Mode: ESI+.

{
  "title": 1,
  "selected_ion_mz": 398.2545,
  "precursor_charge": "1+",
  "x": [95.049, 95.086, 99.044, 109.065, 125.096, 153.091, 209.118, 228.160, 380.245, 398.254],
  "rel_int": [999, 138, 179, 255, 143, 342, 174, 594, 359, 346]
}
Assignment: C21H36NO6+ fits the precursor and fragments; [M+H]+ of C21H35NO6. Structure not assigned. RT 3.9 min.
Peaks:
  m/z 95.049 C6H7O+
  m/z 95.086 C7H11+
  m/z 99.044 C5H7O2+
  m/z 109.065 C7H9O+
  m/z 125.096 C8H13O+
  m/z 153.091 C9H13O2+
  m/z 209.118 C12H17O3+
  m/z 228.160 C12H22NO3+
  m/z 380.245 C21H34NO5+
  m/z 398.254 precursor

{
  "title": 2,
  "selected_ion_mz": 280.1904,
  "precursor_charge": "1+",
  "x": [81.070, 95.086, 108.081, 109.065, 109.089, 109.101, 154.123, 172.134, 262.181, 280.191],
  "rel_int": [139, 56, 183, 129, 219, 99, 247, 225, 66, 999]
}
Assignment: Ion formula C16H26NO3+; adduct and structure open. RT 3.9 min.
Peaks:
  m/z 81.070 C6H9+
  m/z 95.086 C7H11+
  m/z 108.081 C7H10N+
  m/z 109.065 C7H9O+
  m/z 109.101 C8H13+
  m/z 154.123 C9H16NO+
  m/z 172.134 C9H18NO2+
  m/z 262.181 C16H24NO2+
  m/z 280.191 precursor

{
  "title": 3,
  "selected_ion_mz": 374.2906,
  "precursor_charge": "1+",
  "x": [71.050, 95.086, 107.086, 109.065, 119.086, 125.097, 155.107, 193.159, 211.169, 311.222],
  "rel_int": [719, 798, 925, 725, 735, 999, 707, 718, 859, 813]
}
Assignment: Formula only (level 4): ion C20H40NO5+; adduct uncertain. RT 4.0 min.
Peaks:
  m/z 71.050 C4H7O+
  m/z 95.086 C7H11+
  m/z 107.086 C8H11+
  m/z 109.065 C7H9O+
  m/z 119.086 C9H11+
  m/z 125.097 C8H13O+
  m/z 155.107 C9H15O2+
  m/z 193.159 C13H21O+
  m/z 211.169 C13H23O2+
  m/z 311.222 C18H31O4+

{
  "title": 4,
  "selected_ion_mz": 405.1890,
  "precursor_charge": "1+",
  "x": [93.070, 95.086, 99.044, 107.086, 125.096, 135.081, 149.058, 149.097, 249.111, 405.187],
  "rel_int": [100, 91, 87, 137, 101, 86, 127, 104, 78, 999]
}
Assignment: C20H30NaO7+; most likely C20H30O7 as [M+Na]+. No structure assigned. RT 4.1 min.
Peaks:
  m/z 93.070 C7H9+
  m/z 95.086 C7H11+
  m/z 99.044 C5H7O2+
  m/z 107.086 C8H11+
  m/z 125.096 C8H13O+
  m/z 135.081 C9H11O+
  m/z 149.058 C7H10NaO2+
  m/z 149.097 C10H13O+
  m/z 249.111 C12H18NaO4+
  m/z 405.187 precursor
Structure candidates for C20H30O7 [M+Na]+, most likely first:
  Botcinin I, CCCCC(=O)C=CC(=O)OC1C(C)OC2(C)C(O)C(C)C(=O)OC2C1C 0.08
  CC1=C(C(C)C)C(O)C2(O)C3(C)CC(=O)OC4(C(O)C(C)CCC34O)C12O 0.03
  other 0.89

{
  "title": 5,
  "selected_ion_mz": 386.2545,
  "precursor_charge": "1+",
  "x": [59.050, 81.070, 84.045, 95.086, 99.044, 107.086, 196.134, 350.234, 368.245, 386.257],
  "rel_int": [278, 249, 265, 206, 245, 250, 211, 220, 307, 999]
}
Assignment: Tentative composition C20H36NO6+. RT 4.2 min.
Peaks:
  m/z 59.050 C3H7O+
  m/z 81.070 C6H9+
  m/z 84.045 C4H6NO+
  m/z 95.086 C7H11+
  m/z 99.044 C5H7O2+
  m/z 107.086 C8H11+
  m/z 196.134 C11H18NO2+
  m/z 350.234 C20H32NO4+
  m/z 368.245 C20H34NO5+
  m/z 386.257 precursor

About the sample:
Organism: Homo sapiens
Mass spectrometer: Q Exactive
Method: C18 RP-UHPLC Q Exactive positive
Extract: 100% water
Swab type: S3
Material: feces
Study: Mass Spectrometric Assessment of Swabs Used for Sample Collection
Tags: Swab, metabolomics, GNPS, feces
